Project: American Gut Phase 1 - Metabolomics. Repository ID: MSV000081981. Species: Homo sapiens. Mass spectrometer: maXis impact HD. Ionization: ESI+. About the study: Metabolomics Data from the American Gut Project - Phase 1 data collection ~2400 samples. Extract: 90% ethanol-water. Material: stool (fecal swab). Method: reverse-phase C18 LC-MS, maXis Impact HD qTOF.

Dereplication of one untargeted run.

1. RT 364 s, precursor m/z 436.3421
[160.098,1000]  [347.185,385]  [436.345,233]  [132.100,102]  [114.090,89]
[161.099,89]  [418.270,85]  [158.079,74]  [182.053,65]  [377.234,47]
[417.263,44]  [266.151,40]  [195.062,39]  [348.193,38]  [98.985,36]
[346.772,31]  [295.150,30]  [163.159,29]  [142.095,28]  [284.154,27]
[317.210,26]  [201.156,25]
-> The ion is C26H46NO4+.

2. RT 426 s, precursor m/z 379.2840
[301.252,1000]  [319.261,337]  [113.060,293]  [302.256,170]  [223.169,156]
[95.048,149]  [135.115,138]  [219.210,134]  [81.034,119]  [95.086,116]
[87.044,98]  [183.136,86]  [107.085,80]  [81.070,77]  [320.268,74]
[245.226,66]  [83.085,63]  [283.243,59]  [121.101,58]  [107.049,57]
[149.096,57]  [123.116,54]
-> The ion is C23H39O4+.

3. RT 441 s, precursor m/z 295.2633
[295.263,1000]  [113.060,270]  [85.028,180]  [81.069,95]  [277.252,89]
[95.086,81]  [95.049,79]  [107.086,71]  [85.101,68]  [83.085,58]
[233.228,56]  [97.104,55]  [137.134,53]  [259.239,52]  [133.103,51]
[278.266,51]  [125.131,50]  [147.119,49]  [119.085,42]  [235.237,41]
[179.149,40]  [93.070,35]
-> The ion is C19H35O2+.

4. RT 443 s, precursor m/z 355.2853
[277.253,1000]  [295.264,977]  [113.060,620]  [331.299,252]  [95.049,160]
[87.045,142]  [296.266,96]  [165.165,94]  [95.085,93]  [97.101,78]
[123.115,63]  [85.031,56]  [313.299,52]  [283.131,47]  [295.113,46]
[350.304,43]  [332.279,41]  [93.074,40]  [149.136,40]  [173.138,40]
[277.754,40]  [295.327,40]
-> Assigned ions: 295.264 C19H35O2+, 277.253 C19H33O+, 113.060 C6H9O2+. Ion C21H39O4+, likely [M+H]+ of C21H38O4; structure open.
Chance of each structure for C21H38O4 [M+H]+: Persenone B, CCCCCCCCCCCCCC=CC(=O)CC(O)COC(C)=O (0.45); C=CCCCCCCCC(O)C1CC(OC(C)=O)C(CCCCC)O1 (0.03); not listed (0.52)

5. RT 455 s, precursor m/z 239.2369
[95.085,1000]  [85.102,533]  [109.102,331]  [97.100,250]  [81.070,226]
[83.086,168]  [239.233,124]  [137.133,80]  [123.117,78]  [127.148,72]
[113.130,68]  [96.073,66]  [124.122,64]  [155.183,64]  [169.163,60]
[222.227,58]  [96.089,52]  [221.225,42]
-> The ion is C16H31O+. Class: Fatty Acyls.

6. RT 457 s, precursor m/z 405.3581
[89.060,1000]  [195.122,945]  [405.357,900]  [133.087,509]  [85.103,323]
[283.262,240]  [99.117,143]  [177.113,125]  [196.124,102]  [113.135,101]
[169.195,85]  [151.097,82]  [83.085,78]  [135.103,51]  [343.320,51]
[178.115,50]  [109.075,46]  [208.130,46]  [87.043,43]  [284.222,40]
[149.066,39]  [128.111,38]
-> Fragments: 343.320 C21H43O3+, 195.122 C8H19O5+, 169.195 C12H25+, 151.097 C6H15O4+, 99.117 C7H15+, 83.085 C6H11+. The ion is C23H49O5+.
